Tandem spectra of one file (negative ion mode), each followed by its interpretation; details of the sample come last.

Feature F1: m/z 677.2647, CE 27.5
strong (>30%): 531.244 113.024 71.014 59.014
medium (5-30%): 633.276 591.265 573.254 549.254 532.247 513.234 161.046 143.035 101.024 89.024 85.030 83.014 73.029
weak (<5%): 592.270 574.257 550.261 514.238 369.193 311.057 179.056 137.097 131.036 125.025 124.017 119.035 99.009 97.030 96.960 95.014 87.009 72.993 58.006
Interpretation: C30H45O17-; most likely C30H46O17 as [M-H]-. No structure assigned. Confidence 0.90.
Assigned peaks: 59.014 C2H3O2-; 71.014 C3H3O2-; 73.029 C3H5O2-; 83.014 C4H3O2-; 85.030 C4H5O2-; 89.024 C3H5O3-; 95.014 C5H3O2-; 101.024 C4H5O3-; 113.024 C5H5O3-; 119.035 C4H7O4-; 125.025 C6H5O3-; 143.035 C6H7O4-; 161.046 C6H9O5-; 513.234 C25H37O11-; 531.244 C25H39O12-; 549.254 C25H41O13-; 573.254 C27H41O13-; 591.265 C27H43O14- (C3H2O3 lost); 633.276 C29H45O15- (CO2 lost)

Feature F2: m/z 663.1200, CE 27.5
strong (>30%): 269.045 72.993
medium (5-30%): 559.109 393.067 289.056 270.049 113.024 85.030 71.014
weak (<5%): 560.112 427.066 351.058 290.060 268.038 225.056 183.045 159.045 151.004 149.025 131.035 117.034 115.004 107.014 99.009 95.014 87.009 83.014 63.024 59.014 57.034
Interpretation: C29H27O18-; most likely C29H28O18 as [M-H]-. No structure assigned. Class: Flavonoids. Confidence 0.99.
Assigned peaks: 71.014 C3H3O2-; 72.993 C2HO3-; 85.030 C4H5O2-; 113.024 C5H5O3-; 269.045 C15H9O5-; 289.056 C11H13O9-; 393.067 C14H17O13-; 559.109 C26H23O14-

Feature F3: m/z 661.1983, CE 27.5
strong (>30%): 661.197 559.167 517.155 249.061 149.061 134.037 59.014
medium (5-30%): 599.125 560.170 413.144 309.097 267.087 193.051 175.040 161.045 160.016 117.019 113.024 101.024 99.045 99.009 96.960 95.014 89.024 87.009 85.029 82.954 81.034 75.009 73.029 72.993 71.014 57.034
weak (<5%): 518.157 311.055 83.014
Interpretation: C28H37O18-; most likely C28H38O18 as [M-H]-. No structure assigned. Confidence 0.98.
Assigned peaks: 57.034 C3H5O-; 59.014 C2H3O2-; 71.014 C3H3O2-; 72.993 C2HO3-; 73.029 C3H5O2-; 75.009 C2H3O3-; 81.034 C5H5O-; 83.014 C4H3O2-; 85.029 C4H5O2-; 87.009 C3H3O3-; 89.024 C3H5O3-; 95.014 C5H3O2-; 99.009 C4H3O3-; 99.045 C5H7O2-; 101.024 C4H5O3-; 113.024 C5H5O3-; 117.019 C4H5O4-; 134.037 C8H6O2-•; 149.061 C9H9O2-; 161.045 C6H9O5-; 175.040 C10H7O3-; 193.051 C10H9O4-; 311.055 C17H11O6-; 517.155 C22H29O14-; 559.167 C24H31O15-; 599.125 C25H27O17- (C3H10O lost); 661.197 precursor

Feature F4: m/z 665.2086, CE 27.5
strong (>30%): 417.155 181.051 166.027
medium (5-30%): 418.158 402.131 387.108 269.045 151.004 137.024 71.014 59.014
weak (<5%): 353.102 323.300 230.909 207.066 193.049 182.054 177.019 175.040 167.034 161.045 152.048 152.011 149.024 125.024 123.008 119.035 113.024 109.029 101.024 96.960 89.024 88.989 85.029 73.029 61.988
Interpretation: C31H37O16-; most likely C31H38O16 as [M-H]-. No structure assigned. Confidence 0.96.
Possible structures for C31H38O16 [M-H]- (probability): COc1cc(C2OCC3C(c4cc(OC)c(OC5OC(COC(=O)CC(=O)O)C(O)C(O)C5O)c(OC)c4)OCC23)cc(OC)c1O (in silico) 0.16; other 0.84
Assigned peaks: 59.014 C2H3O2-; 71.014 C3H3O2-; 137.024 C7H5O3-; 166.027 C8H6O4-•; 181.051 C9H9O4-; 269.045 C15H9O5-; 387.108 C20H19O8-; 417.155 C22H25O8-

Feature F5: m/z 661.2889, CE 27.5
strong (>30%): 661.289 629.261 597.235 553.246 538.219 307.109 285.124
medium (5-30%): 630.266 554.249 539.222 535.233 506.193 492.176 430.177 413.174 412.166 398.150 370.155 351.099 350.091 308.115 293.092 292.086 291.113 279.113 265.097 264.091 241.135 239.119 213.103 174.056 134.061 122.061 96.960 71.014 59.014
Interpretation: C35H41N4O9-; most likely C35H42N4O9 as [M-H]-. No structure assigned. Confidence 0.93.
Assigned peaks: 59.014 C2H3O2-; 71.014 C3H3O2-; 122.061 C7H8NO-; 134.061 C8H8NO-; 174.056 C10H8NO2-; 213.103 C13H13N2O-; 239.119 C15H15N2O-; 241.135 C15H17N2O-; 279.113 C17H15N2O2-; 285.124 C16H17N2O3-; 291.113 C18H15N2O2-; 292.086 C17H12N2O3-•; 293.092 C17H13N2O3-; 307.109 C18H15N2O3-; 351.099 C19H15N2O5-; 398.150 C24H20N3O3-; 412.166 C25H22N3O3-; 413.174 C25H23N3O3-•; 430.177 C25H24N3O4-; 492.176 C26H26N3O7-; 506.193 C27H28N3O7-; 535.233 C31H35O8-; 538.219 C28H32N3O8-; 597.235 C33H33N4O7- (C2H8O2 lost); 629.261 C34H37N4O8- (CH4O lost); 661.289 precursor

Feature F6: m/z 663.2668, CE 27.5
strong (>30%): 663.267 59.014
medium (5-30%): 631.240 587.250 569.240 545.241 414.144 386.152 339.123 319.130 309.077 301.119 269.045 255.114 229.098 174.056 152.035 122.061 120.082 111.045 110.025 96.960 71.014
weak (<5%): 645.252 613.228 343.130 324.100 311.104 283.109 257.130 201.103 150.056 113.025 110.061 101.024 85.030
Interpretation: C34H39N4O10-; most likely C34H40N4O10 as [M-H]-. No structure assigned. Confidence 0.93.
Assigned peaks: 59.014 C2H3O2-; 71.014 C3H3O2-; 85.030 C4H5O2-; 101.024 C4H5O3-; 110.025 C5H4NO2-; 110.061 C6H8NO-; 111.045 C6H7O2-; 113.025 C5H5O3-; 120.082 C8H10N-; 122.061 C7H8NO-; 150.056 C8H8NO2-; 152.035 C7H6NO3-; 174.056 C10H8NO2-; 201.103 C12H13N2O-; 229.098 C13H13N2O2-; 255.114 C15H15N2O2-; 257.130 C15H17N2O2-; 269.045 C13H7N3O4-•; 283.109 C16H15N2O3-; 301.119 C16H17N2O4-; 309.077 C18H13O5-; 311.104 C17H15N2O4-; 319.130 C16H19N2O5-; 324.100 C17H14N3O4-; 339.123 C20H19O5-; 343.130 C18H19N2O5-; 386.152 C23H20N3O3-; 587.250 C32H35N4O7- (C2H4O3 lost); 631.240 C33H35N4O9- (CH4O lost); 663.267 precursor

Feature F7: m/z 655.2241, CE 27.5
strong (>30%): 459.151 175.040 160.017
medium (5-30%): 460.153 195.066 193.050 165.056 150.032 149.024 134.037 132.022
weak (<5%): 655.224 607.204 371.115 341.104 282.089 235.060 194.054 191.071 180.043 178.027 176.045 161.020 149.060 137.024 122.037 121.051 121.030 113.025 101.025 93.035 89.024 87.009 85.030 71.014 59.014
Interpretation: C30H39O16-; most likely C30H40O16 as [M-H]-. No structure assigned. Confidence 1.00.
Possible structures for C30H40O16 [M-H]- (probability): COc1cc(C(O)C(CO)Oc2ccc(C=CC(=O)OCC(O)C(O)COC3OC(CO)C(O)C(O)C3O)cc2OC)ccc1O (in silico) 0.12; other 0.88
Assigned peaks: 71.014 C3H3O2-; 134.037 C8H6O2-•; 149.024 C8H5O3-; 150.032 C8H6O3-•; 165.056 C9H9O3-; 175.040 C10H7O3-; 193.050 C10H9O4-; 195.066 C10H11O4-; 341.104 C19H17O6-; 459.151 C20H27O12-; 655.224 precursor

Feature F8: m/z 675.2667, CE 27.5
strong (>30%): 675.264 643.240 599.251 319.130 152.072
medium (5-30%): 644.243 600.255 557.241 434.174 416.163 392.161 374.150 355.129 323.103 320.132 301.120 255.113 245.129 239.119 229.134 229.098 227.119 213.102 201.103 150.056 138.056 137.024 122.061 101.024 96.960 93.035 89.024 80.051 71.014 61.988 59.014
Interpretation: C35H39N4O10-; most likely C35H40N4O10 as [M-H]-. No structure assigned. Class: Tetrapyrroles and derivatives. Confidence 0.98.
Possible structures for C35H40N4O10 [M-H]- (probability): Ep-PxB-3, COC(=O)C1C(=O)c2c([nH]c(Cc3[nH]c(C=O)c(C)c3CCO)c2C)C1c1[nH]c(C=C2NC(=O)C(C(O)CO)=C2C)c(C)c1CCC(=O)O (in silico) 0.18; other 0.82
Assigned peaks: 59.014 C2H3O2-; 71.014 C3H3O2-; 80.051 C5H6N-; 89.024 C3H5O3-; 93.035 C6H5O-; 101.024 C4H5O3-; 122.061 C7H8NO-; 137.024 C7H5O3-; 138.056 C7H8NO2-; 150.056 C8H8NO2-; 152.072 C8H10NO2-; 201.103 C12H13N2O-; 227.119 C14H15N2O-; 229.098 C13H13N2O2-; 239.119 C15H15N2O-; 245.129 C14H17N2O2-; 301.120 C16H17N2O4-; 319.130 C16H19N2O5-; 323.103 C18H15N2O4-; 374.150 C19H22N2O6-•; 392.161 C22H22N3O4-; 416.163 C24H22N3O4-; 434.174 C24H24N3O5-; 599.251 C33H35N4O7- (C2H4O3 lost); 643.240 C34H35N4O9- (CH4O lost); 675.264 precursor

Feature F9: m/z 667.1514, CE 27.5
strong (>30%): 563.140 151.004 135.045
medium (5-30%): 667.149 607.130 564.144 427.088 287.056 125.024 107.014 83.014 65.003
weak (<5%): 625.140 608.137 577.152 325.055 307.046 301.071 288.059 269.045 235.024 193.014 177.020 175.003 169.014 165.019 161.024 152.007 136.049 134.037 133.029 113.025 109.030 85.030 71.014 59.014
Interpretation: Ion formula C29H31O18-; adduct and structure open. Class: Flavonoids. Confidence 1.00.
Assigned peaks: 65.003 C4HO-; 83.014 C4H3O2-; 125.024 C6H5O3-; 135.045 C8H7O2-; 287.056 C15H11O6-; 427.088 C18H19O12-; 563.140 C26H27O14-; 607.130 C27H27O16- (C2H4O2 lost); 667.149 precursor

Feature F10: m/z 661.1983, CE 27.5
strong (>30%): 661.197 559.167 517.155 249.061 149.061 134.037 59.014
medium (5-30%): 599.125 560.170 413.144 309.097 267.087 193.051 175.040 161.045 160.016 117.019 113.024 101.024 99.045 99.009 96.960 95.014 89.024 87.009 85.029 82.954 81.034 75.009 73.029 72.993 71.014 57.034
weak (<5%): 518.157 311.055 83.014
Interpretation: C28H37O18-; most likely C28H38O18 as [M-H]-. No structure assigned. Confidence 0.98.
Assigned peaks: 57.034 C3H5O-; 59.014 C2H3O2-; 71.014 C3H3O2-; 72.993 C2HO3-; 73.029 C3H5O2-; 75.009 C2H3O3-; 81.034 C5H5O-; 83.014 C4H3O2-; 85.029 C4H5O2-; 87.009 C3H3O3-; 89.024 C3H5O3-; 95.014 C5H3O2-; 99.009 C4H3O3-; 99.045 C5H7O2-; 101.024 C4H5O3-; 113.024 C5H5O3-; 117.019 C4H5O4-; 134.037 C8H6O2-•; 149.061 C9H9O2-; 161.045 C6H9O5-; 175.040 C10H7O3-; 193.051 C10H9O4-; 311.055 C17H11O6-; 517.155 C22H29O14-; 559.167 C24H31O15-; 599.125 C25H27O17- (C3H10O lost); 661.197 precursor

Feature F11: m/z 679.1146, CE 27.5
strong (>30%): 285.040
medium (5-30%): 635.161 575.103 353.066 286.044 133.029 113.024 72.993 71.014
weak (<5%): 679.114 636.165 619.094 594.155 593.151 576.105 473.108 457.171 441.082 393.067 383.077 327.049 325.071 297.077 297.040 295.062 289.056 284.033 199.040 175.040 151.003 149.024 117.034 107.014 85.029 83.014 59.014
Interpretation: C29H27O19-; most likely C29H28O19 as [M-H]-. No structure assigned. Class: Flavonoids. Confidence 0.99.
Possible structures for C29H28O19 [M-H]- (probability): CC(=O)OC1C(O)C(C(=O)O)OC(Oc2cc(O)c3c(=O)cc(-c4ccc(O)c(O)c4)oc3c2)C1OC1OC(C(=O)O)C(O)C(O)C1O (in silico) 0.09; CC(=O)OC1C(OC2C(Oc3cc(O)c4c(=O)cc(-c5ccc(O)c(O)c5)oc4c3)OC(C(=O)O)C(O)C2O)OC(C(=O)O)C(O)C1O (in silico) 0.06; other 0.85
Assigned peaks: 71.014 C3H3O2-; 72.993 C2HO3-; 113.024 C5H5O3-; 133.029 C8H5O2-; 285.040 C15H9O6-; 289.056 C11H13O9-; 353.066 C19H13O7-; 575.103 C26H23O15-; 679.114 precursor

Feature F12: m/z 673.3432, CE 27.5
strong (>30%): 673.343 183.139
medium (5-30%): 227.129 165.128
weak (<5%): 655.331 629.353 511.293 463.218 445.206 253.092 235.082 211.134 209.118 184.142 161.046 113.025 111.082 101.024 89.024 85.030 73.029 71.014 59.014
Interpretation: C33H53O14-; most likely C33H54O14 as [M-H]-. No structure assigned. Confidence 0.97.
Assigned peaks: 59.014 C2H3O2-; 165.128 C11H17O-; 183.139 C11H19O2-; 227.129 C12H19O4-; 629.353 C32H53O12- (CO2 lost); 673.343 precursor

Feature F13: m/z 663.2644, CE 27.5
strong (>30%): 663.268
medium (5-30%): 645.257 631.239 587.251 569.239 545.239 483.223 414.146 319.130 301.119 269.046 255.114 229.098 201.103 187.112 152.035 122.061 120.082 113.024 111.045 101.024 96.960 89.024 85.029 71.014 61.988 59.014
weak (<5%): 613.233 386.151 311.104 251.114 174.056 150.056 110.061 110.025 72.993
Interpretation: Ion formula C34H39N4O10-; adduct and structure open. Confidence 0.94.
Assigned peaks: 59.014 C2H3O2-; 71.014 C3H3O2-; 72.993 C2HO3-; 85.029 C4H5O2-; 89.024 C3H5O3-; 101.024 C4H5O3-; 110.025 C5H4NO2-; 110.061 C6H8NO-; 111.045 C6H7O2-; 113.024 C5H5O3-; 120.082 C8H10N-; 122.061 C7H8NO-; 150.056 C8H8NO2-; 152.035 C7H6NO3-; 174.056 C10H8NO2-; 187.112 C13H15O-; 201.103 C12H13N2O-; 229.098 C13H13N2O2-; 255.114 C15H15N2O2-; 269.046 C15H9O5-; 301.119 C16H17N2O4-; 311.104 C17H15N2O4-; 319.130 C16H19N2O5-; 386.151 C23H20N3O3-; 414.146 C24H20N3O4-; 587.251 C32H35N4O7- (C2H4O3 lost); 613.233 C33H33N4O8- (CH6O2 lost); 645.257 C34H37N4O9- (H2O lost); 663.268 precursor

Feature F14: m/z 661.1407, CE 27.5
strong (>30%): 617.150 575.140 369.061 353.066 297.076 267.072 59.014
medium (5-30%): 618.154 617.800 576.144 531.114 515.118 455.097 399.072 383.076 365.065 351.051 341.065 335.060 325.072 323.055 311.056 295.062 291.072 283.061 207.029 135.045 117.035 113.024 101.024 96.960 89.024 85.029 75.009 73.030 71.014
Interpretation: C30H29O17-; most likely C30H30O17 as [M-H]-. No structure assigned. Confidence 0.99.
Assigned peaks: 59.014 C2H3O2-; 71.014 C3H3O2-; 73.030 C3H5O2-; 75.009 C2H3O3-; 85.029 C4H5O2-; 89.024 C3H5O3-; 101.024 C4H5O3-; 113.024 C5H5O3-; 117.035 C8H5O-; 135.045 C8H7O2-; 207.029 C10H7O5-; 267.072 C9H15O9-; 283.061 C16H11O5-; 291.072 C11H15O9-; 295.062 C17H11O5-; 297.076 C17H13O5-; 311.056 C17H11O6-; 323.055 C18H11O6-; 325.072 C18H13O6-; 351.051 C19H11O7-; 353.066 C19H13O7-; 369.061 C19H13O8-; 383.076 C20H15O8-; 399.072 C20H15O9-; 531.114 C25H23O13-; 575.140 C27H27O14- (C3H2O3 lost); 617.150 C29H29O15- (CO2 lost)

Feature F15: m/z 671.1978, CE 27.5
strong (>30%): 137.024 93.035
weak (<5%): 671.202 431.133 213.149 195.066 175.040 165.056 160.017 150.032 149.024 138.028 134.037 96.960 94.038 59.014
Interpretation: C33H35O15-; most likely C33H36O15 as [M-H]-. No structure assigned. Confidence 0.79.
Assigned peaks: 93.035 C6H5O-; 137.024 C7H5O3-; 671.202 precursor

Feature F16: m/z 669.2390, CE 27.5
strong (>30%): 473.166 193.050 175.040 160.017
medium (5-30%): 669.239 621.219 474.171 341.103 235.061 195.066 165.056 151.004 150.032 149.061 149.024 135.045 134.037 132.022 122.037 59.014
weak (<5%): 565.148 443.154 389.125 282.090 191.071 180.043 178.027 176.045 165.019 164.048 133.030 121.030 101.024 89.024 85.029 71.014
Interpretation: C31H41O16-; most likely C31H42O16 as [M-H]-. No structure assigned. Confidence 0.93.
Assigned peaks: 59.014 C2H3O2-; 71.014 C3H3O2-; 134.037 C8H6O2-•; 135.045 C8H7O2-; 149.024 C8H5O3-; 149.061 C9H9O2-; 150.032 C8H6O3-•; 165.056 C9H9O3-; 175.040 C10H7O3-; 191.071 C11H11O3-; 193.050 C10H9O4-; 195.066 C10H11O4-; 235.061 C12H11O5-; 341.103 C19H17O6-; 473.166 C21H29O12-; 621.219 C30H37O14- (CH4O2 lost); 669.239 precursor

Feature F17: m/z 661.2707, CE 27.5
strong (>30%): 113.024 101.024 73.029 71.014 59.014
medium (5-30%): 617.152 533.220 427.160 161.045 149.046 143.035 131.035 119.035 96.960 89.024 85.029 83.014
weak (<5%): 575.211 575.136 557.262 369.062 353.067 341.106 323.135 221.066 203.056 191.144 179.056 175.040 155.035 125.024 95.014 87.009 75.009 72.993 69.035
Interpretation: Ion formula C30H45O16-; adduct and structure open. Confidence 0.99.
Assigned peaks: 59.014 C2H3O2-; 71.014 C3H3O2-; 73.029 C3H5O2-; 83.014 C4H3O2-; 85.029 C4H5O2-; 89.024 C3H5O3-; 95.014 C5H3O2-; 101.024 C4H5O3-; 113.024 C5H5O3-; 119.035 C4H7O4-; 131.035 C5H7O4-; 143.035 C6H7O4-; 149.046 C5H9O5-; 161.045 C6H9O5-; 179.056 C6H11O6-; 203.056 C8H11O6-; 427.160 C20H27O10-

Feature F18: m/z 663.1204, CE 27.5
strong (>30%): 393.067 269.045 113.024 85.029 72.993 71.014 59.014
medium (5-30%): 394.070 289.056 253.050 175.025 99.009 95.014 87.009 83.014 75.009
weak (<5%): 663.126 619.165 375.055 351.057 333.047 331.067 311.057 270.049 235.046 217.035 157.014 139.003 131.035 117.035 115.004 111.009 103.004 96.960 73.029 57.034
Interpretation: Ion formula C29H27O18-; adduct and structure open. Class: Flavonoids. Confidence 1.00.
Assigned peaks: 57.034 C3H5O-; 59.014 C2H3O2-; 71.014 C3H3O2-; 72.993 C2HO3-; 75.009 C2H3O3-; 83.014 C4H3O2-; 85.029 C4H5O2-; 87.009 C3H3O3-; 95.014 C5H3O2-; 99.009 C4H3O3-; 111.009 C5H3O3-; 113.024 C5H5O3-; 117.035 C8H5O-; 175.025 C6H7O6-; 235.046 C8H11O8-; 253.050 C15H9O4-; 269.045 C15H9O5-; 289.056 C11H13O9-; 333.047 C12H13O11-; 393.067 C14H17O13-; 663.126 precursor

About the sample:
Organism listed for the study: Erythrina variegata
Mass spectrometer: Q Exactive
Title: Reference metabolome of Erythrina variegata, several tissues, redundant spectra removed
